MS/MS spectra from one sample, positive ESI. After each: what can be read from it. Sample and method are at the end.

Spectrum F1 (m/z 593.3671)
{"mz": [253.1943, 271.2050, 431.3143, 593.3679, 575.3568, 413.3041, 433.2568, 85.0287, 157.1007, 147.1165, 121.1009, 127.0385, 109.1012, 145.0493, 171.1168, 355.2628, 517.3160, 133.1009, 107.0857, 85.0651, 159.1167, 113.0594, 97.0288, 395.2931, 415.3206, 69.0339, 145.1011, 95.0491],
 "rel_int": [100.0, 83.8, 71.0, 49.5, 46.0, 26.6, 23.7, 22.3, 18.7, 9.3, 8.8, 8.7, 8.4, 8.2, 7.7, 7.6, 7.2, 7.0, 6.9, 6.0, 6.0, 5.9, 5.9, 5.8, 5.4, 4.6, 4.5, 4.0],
 "annotation": ["C19H25+", "C19H27O+", "C27H43O4+", "C33H53O9+ (precursor)", "C33H51O8+ (H2O lost)", "C27H41O3+", "C25H37O6+", "C4H5O2+", "C12H13+", "C11H15+", "C9H13+", "C6H7O3+", "C8H13+", "C6H9O4+", "C13H15+", "C24H35O2+", "C30H45O7+ (C3H8O2 lost)", "C10H13+", "C8H11+", "C5H9O+", "C12H15+", "C6H9O2+", "C5H5O2+", "C27H39O2+", "C27H43O3+", "C4H5O+", "C11H13+", "C6H7O+"]}
Result: Ion formula C33H53O9+; adduct and structure open. Retention 8.2 min.

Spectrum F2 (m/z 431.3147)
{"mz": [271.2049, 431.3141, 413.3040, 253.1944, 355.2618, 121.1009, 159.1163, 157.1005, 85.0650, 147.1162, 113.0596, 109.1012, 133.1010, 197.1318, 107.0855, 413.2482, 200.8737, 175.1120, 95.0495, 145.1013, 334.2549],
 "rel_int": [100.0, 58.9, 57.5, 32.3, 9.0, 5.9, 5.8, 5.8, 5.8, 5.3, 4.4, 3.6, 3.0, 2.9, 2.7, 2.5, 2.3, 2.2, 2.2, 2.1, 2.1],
 "annotation": ["C19H27O+", "C27H43O4+ (precursor)", "C27H41O3+ (H2O lost)", "C19H25+", "C24H35O2+ (C3H8O2 lost)", "C9H13+", "C12H15+", "C12H13+", "C5H9O+", "C11H15+", "C6H9O2+", "", "", "", "", "", "", "", "", "", ""]}
Result: Ion formula C27H43O4+; adduct and structure open. Retention 8.2 min.

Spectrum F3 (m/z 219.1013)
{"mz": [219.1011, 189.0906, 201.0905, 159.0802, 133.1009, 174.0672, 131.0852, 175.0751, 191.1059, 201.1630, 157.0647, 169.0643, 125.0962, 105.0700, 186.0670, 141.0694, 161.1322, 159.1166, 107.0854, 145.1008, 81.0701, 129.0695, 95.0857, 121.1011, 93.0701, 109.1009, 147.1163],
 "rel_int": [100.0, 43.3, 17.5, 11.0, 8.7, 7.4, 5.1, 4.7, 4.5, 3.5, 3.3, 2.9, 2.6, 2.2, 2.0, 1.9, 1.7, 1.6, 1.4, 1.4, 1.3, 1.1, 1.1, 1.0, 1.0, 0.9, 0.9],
 "annotation": ["C13H15O3+ (precursor)", "C12H13O2+ (CH2O lost)", "C13H13O2+ (H2O lost)", "C11H11O+ (C2H4O2 lost)", "C10H13+ (C3H2O3 lost)", "C11H10O2+•", "C10H11+ (C3H4O3 lost)", "C11H11O2+ (C2H4O lost)", "C12H15O2+ (CO lost)", "", "C11H9O+ (C2H6O2 lost)", "C12H9O+ (CH6O2 lost)", "", "C8H9+", "", "C11H9+ (C2H6O3 lost)", "", "", "", "", "", "", "", "", "", "", ""]}
Result: Ion formula C13H15O3+; adduct and structure open. Retention 8.3 min.

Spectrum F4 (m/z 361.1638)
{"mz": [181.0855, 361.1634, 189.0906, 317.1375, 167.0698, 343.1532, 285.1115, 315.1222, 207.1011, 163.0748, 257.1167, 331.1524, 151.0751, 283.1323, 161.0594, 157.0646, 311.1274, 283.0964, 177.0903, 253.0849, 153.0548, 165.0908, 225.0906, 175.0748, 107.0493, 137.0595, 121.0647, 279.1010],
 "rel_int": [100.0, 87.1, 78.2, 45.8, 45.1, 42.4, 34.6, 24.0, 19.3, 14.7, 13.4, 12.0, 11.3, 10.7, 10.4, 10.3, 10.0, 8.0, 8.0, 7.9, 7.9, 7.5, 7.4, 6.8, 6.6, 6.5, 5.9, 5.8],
 "annotation": ["C10H13O3+", "C20H25O6+ (precursor)", "C12H13O2+", "C18H21O5+ (C2H4O lost)", "C9H11O3+", "C20H23O5+ (H2O lost)", "C17H17O4+ (C3H8O2 lost)", "C18H19O5+ (C2H6O lost)", "C12H15O3+", "C10H11O2+", "C16H17O3+", "", "C9H11O2+", "C18H19O3+ (C2H6O3 lost)", "C10H9O2+", "C11H9O+", "C19H19O4+ (CH6O2 lost)", "C17H15O4+ (C3H10O2 lost)", "C11H13O2+", "", "C8H9O3+", "C10H13O2+", "C15H13O2+", "C11H11O2+", "C7H7O+", "C8H9O2+", "C8H9O+", "C18H15O3+ (C2H10O3 lost)"]}
Result: Ion formula C20H25O6+; adduct and structure open. Retention 8.3 min.

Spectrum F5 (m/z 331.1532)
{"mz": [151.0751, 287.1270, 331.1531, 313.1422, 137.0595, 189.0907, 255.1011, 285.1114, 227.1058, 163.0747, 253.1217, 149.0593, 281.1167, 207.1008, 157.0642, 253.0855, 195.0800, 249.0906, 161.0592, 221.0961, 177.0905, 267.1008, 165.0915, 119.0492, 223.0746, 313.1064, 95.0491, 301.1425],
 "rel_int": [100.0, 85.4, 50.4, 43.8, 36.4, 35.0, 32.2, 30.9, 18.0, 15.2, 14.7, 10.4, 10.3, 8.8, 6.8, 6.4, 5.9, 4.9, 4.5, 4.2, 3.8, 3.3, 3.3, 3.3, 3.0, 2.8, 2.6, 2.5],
 "annotation": ["C9H11O2+", "C17H19O4+ (C2H4O lost)", "C19H23O5+ (precursor)", "C19H21O4+ (H2O lost)", "C8H9O2+", "C12H13O2+", "C16H15O3+ (C3H8O2 lost)", "C17H17O4+ (C2H6O lost)", "C15H15O2+", "C10H11O2+", "C17H17O2+ (C2H6O3 lost)", "C9H9O2+", "C18H17O3+ (CH6O2 lost)", "C12H15O3+", "C11H9O+", "C16H13O3+ (C3H10O2 lost)", "C14H11O+", "C17H13O2+ (C2H10O3 lost)", "C10H9O2+", "C16H13O+", "", "", "", "", "", "", "", ""]}
Result: Ion formula C19H23O5+; adduct and structure open. Retention 8.4 min.
Chance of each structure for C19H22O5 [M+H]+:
Tetrahydrosappanone A Trimethyl Ether, COc1ccc2c(c1)OCC(Cc1ccc(OC)c(OC)c1)C2O, p=0.08
COc1cc(C2Cc3cc(CCCO)cc(OC)c3O2)ccc1O (in silico), p=0.07
Fragransol B, COc1cc(C2Oc3c(OC)cc(CCO)cc3C2C)ccc1O, p=0.04
other, p=0.81

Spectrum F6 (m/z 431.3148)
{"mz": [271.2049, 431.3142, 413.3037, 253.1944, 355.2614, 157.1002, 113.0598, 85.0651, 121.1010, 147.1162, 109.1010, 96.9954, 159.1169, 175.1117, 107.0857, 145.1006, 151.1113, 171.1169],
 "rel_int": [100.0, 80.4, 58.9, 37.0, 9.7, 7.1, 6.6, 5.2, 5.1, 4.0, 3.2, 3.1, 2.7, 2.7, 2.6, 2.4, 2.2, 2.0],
 "annotation": ["C19H27O+", "C27H43O4+ (precursor)", "C27H41O3+ (H2O lost)", "C19H25+", "", "C12H13+", "C6H9O2+", "C5H9O+", "C9H13+", "C11H15+", "", "", "", "", "", "", "", ""]}
Result: Ion formula C27H43O4+; adduct and structure open. Retention 8.6 min.

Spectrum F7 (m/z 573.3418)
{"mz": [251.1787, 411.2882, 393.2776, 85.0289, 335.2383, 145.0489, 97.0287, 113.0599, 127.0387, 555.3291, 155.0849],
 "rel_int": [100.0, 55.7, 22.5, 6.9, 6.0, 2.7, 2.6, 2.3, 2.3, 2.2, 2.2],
 "annotation": ["C19H23+", "C27H39O3+", "C27H37O2+", "C4H5O2+", "", "", "", "", "", "", ""]}
Result: Ion formula C33H49O8+; adduct and structure open. Retention 8.7 min.

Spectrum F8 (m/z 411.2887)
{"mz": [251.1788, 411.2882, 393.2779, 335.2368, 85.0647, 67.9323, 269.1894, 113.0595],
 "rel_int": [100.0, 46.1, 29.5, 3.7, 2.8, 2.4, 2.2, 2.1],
 "annotation": ["C19H23+", "C27H39O3+ (precursor)", "C27H37O2+ (H2O lost)", "", "", "", "", ""]}
Result: Ion formula C27H39O3+; adduct and structure open. Retention 8.7 min.

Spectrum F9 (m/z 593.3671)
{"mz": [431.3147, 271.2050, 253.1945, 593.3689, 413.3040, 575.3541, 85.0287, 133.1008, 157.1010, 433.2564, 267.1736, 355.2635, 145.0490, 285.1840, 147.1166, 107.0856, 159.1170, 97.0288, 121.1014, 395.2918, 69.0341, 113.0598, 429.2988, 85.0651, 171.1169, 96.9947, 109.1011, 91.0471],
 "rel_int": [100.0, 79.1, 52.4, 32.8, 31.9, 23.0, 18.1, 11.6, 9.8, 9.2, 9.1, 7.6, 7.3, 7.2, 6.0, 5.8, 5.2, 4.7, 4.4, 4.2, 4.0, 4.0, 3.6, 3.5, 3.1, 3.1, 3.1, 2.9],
 "annotation": ["C27H43O4+", "C19H27O+", "C19H25+", "C33H53O9+ (precursor)", "C27H41O3+", "", "C4H5O2+", "C10H13+", "C12H13+", "", "C19H23O+", "C24H35O2+", "C6H9O4+", "C19H25O2+", "C11H15+", "C8H11+", "C12H15+", "C5H5O2+", "C9H13+", "", "", "", "", "", "", "", "", ""]}
Result: Ion formula C33H53O9+; adduct and structure open. Class: Steroids and steroid derivatives. Retention 8.8 min.

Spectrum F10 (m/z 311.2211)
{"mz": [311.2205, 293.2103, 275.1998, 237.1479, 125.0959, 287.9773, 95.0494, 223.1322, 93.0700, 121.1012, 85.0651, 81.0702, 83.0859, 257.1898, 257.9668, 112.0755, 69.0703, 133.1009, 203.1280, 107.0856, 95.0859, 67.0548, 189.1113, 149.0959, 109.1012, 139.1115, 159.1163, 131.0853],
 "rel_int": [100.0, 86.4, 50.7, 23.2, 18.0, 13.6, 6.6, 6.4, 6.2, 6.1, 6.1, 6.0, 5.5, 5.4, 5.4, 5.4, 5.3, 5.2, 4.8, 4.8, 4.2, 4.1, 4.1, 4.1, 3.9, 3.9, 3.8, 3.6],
 "annotation": ["C18H31O4+ (precursor)", "C18H29O3+ (H2O lost)", "C18H27O2+ (2 H2O lost)", "C14H21O3+ (C4H10O lost)", "C8H13O+", "", "C6H7O+", "C13H19O3+ (C5H12O lost)", "C7H9+", "C9H13+", "C5H9O+", "C6H9+", "C6H11+", "C18H25O+ (3 H2O lost)", "", "", "C5H9+", "C10H13+", "C10H19O4+", "C8H11+", "C7H11+", "C5H7+", "C9H17O4+", "C10H13O+", "C8H13+", "C9H15O+", "C12H15+", "C10H11+"]}
Result: Ion formula C18H31O4+; adduct and structure open. Retention 8.8 min.

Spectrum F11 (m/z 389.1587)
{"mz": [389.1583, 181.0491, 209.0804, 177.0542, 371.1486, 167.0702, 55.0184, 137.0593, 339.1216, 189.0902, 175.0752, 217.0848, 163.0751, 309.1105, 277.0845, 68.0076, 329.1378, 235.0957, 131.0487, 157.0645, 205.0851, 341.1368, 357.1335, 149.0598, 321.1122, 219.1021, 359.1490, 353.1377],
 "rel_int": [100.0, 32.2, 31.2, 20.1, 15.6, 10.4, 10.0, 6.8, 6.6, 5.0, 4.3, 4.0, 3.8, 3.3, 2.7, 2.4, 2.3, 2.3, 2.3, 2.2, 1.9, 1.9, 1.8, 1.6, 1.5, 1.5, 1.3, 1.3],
 "annotation": ["C21H25O7+ (precursor)", "C9H9O4+", "C11H13O4+", "C10H9O3+", "C21H23O6+ (H2O lost)", "C9H11O3+", "C3H3O+", "C8H9O2+", "C20H19O5+ (CH6O2 lost)", "C12H13O2+", "C11H11O2+", "C13H13O3+", "C10H11O2+", "", "", "", "C19H21O5+ (C2H4O2 lost)", "C13H15O4+", "C9H7O+", "C11H9O+", "C12H13O3+", "", "C20H21O6+ (CH4O lost)", "C9H9O2+", "C20H17O4+ (CH8O3 lost)", "C13H15O3+", "C20H23O6+ (CH2O lost)", ""]}
Result: Likely formula C21H24O7 ([M+H]+, ion C21H25O7+). Class: Furanoid lignans. Retention 8.8 min.
Chance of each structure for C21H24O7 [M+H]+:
Medioresil, COc1cc(C2OCC3C(c4cc(OC)c(O)c(OC)c4)OCC23)ccc1O, p=0.12
COc1cc(CC2COCC2C(=O)c2cc(OC)c(O)c(OC)c2)ccc1O (in silico), p=0.11
other, p=0.77

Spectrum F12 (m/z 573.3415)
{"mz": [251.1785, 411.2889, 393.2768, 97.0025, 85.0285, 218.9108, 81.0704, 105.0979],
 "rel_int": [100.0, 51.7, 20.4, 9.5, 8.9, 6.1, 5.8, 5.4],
 "annotation": ["C19H23+", "C27H39O3+", "", "", "C4H5O2+", "", "C6H9+", ""]}
Result: Ion formula C33H49O8+; adduct and structure open. Retention 8.8 min.

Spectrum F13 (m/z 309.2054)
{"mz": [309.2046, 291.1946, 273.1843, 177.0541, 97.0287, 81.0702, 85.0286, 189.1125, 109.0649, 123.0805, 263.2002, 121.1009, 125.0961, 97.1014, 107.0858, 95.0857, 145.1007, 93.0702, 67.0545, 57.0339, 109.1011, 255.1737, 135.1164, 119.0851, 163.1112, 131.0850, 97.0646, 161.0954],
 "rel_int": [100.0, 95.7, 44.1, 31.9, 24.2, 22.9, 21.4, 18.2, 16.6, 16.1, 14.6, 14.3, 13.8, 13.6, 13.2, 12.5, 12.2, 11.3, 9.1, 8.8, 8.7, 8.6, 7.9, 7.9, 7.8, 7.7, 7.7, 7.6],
 "annotation": ["C18H29O4+ (precursor)", "C18H27O3+ (H2O lost)", "C18H25O2+ (2 H2O lost)", "", "C5H5O2+", "C6H9+", "C4H5O2+", "C9H17O4+", "C7H9O+", "C8H11O+", "C17H27O2+ (CH2O2 lost)", "C9H13+", "C8H13O+", "C7H13+", "C8H11+", "C7H11+", "C11H13+", "C7H9+", "C5H7+", "C3H5O+", "C8H13+", "C18H23O+ (3 H2O lost)", "C10H15+", "C9H11+", "C11H15O+", "C10H11+", "C6H9O+", "C11H13O+"]}
Result: Ion formula C18H29O4+; adduct and structure open. Retention 8.9 min.

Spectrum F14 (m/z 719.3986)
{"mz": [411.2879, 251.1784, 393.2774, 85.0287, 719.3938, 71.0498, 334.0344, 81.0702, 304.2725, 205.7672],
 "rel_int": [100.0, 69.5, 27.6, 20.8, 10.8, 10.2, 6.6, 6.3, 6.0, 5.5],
 "annotation": ["C27H39O3+", "C19H23+", "C27H37O2+", "C4H5O2+", "C39H59O12+ (precursor)", "C4H7O+", "", "C6H9+", "", ""]}
Result: Ion formula C39H59O12+; adduct and structure open. Class: Steroids and steroid derivatives. Retention 9.0 min.

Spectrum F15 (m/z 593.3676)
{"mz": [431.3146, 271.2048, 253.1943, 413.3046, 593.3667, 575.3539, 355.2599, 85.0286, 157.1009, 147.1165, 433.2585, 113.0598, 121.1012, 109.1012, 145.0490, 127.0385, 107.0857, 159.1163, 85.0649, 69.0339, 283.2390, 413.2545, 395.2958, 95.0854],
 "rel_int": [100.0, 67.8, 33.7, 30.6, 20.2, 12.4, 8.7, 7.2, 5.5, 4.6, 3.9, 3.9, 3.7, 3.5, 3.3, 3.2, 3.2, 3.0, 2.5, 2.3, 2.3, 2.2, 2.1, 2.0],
 "annotation": ["C27H43O4+", "C19H27O+", "C19H25+", "C27H41O3+", "C33H53O9+ (precursor)", "", "", "C4H5O2+", "C12H13+", "C11H15+", "", "", "", "", "", "", "", "", "", "", "", "", "", ""]}
Result: Ion formula C33H53O9+; adduct and structure open. Class: Steroids and steroid derivatives. Retention 9.0 min.

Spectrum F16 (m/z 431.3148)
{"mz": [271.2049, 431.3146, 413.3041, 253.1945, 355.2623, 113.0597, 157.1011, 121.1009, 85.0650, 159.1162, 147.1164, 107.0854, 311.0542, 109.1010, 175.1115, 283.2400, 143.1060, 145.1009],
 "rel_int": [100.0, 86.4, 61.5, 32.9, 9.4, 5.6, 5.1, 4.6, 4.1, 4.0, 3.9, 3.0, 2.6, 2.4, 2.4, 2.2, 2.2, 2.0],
 "annotation": ["C19H27O+", "C27H43O4+ (precursor)", "C27H41O3+ (H2O lost)", "C19H25+", "C24H35O2+ (C3H8O2 lost)", "C6H9O2+", "C12H13+", "C9H13+", "C5H9O+", "", "", "", "", "", "", "", "", ""]}
Result: Ion formula C27H43O4+; adduct and structure open. Retention 9.0 min.

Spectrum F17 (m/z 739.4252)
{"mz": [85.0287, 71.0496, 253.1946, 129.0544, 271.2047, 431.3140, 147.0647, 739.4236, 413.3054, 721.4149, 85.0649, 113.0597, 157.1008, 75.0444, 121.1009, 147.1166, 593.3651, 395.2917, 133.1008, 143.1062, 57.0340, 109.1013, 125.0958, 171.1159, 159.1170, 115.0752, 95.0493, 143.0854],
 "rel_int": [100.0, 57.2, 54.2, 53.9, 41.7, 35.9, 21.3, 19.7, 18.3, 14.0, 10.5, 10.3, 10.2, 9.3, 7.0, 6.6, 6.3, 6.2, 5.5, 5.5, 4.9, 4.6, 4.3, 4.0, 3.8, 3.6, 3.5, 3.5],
 "annotation": ["C4H5O2+", "C4H7O+", "C19H25+", "C6H9O3+", "C19H27O+", "C27H43O4+", "C6H11O4+", "C39H63O13+ (precursor)", "C27H41O3+", "C39H61O12+ (H2O lost)", "C5H9O+", "C6H9O2+", "C12H13+", "C3H7O2+", "C9H13+", "C11H15+", "", "", "C10H13+", "C8H15O2+", "C3H5O+", "C8H13+", "C8H13O+", "", "", "", "", ""]}
Result: Ion formula C39H63O13+; adduct and structure open. Retention 9.1 min.

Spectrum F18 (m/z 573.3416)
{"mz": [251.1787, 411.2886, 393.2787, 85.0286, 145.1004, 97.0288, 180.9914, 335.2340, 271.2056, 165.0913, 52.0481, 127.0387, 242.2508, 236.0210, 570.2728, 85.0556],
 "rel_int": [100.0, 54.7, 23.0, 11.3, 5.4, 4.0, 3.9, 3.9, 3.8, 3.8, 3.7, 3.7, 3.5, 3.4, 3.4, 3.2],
 "annotation": ["C19H23+", "C27H39O3+", "C27H37O2+", "C4H5O2+", "C11H13+", "", "", "", "", "", "", "", "", "", "", ""]}
Result: Ion formula C33H49O8+; adduct and structure open. Retention 9.1 min.

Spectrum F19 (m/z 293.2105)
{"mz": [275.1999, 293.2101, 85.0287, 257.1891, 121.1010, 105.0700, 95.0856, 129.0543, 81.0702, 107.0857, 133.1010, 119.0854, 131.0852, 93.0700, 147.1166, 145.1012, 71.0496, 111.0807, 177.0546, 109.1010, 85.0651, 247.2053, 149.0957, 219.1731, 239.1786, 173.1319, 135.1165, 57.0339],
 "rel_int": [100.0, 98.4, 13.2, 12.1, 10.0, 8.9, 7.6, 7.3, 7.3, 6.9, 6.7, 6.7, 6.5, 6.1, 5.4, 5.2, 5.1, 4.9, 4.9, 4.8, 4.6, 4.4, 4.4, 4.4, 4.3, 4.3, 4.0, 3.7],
 "annotation": ["C18H27O2+ (H2O lost)", "C18H29O3+ (precursor)", "C4H5O2+", "C18H25O+ (2 H2O lost)", "C9H13+", "C8H9+", "C7H11+", "C6H9O3+", "C6H9+", "C8H11+", "C10H13+", "C9H11+", "C10H11+", "C7H9+", "C11H15+", "C11H13+", "C4H7O+", "C7H11O+", "", "C8H13+", "C5H9O+", "C17H27O+ (CH2O2 lost)", "C10H13O+", "C15H23O+ (C3H6O2 lost)", "C18H23+ (3 H2O lost)", "C13H17+", "", ""]}
Result: Ion formula C18H29O3+; adduct and structure open. Retention 9.1 min.

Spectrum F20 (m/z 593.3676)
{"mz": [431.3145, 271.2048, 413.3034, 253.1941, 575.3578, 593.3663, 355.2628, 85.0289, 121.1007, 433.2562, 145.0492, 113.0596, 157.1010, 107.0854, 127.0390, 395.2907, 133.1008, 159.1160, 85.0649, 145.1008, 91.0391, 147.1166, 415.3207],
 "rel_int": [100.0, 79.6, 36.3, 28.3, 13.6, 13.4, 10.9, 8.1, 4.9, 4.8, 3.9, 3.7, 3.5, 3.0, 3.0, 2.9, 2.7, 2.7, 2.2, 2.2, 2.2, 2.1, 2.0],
 "annotation": ["C27H43O4+", "C19H27O+", "C27H41O3+", "C19H25+", "C33H51O8+ (H2O lost)", "C33H53O9+ (precursor)", "C24H35O2+", "C4H5O2+", "C9H13+", "", "", "", "", "", "", "", "", "", "", "", "", "", ""]}
Result: Ion formula C33H53O9+; adduct and structure open. Retention 9.2 min.

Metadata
Source: Solanum argenteum
Instrument: Q Exactive Plus
Preparation in this study: Herbarium plant material extracted; LC-MS/MS on Q Exactive Plus in positive mode.
Study design: Herbarium leaf specimens from 15 Solanum species were profiled by untargeted LC-MS/MS. The design is a survey of species chemistry, with no treatment groups.
Sample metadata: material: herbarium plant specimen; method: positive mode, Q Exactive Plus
Dataset: RFA Herbarium Solanum samples 2018
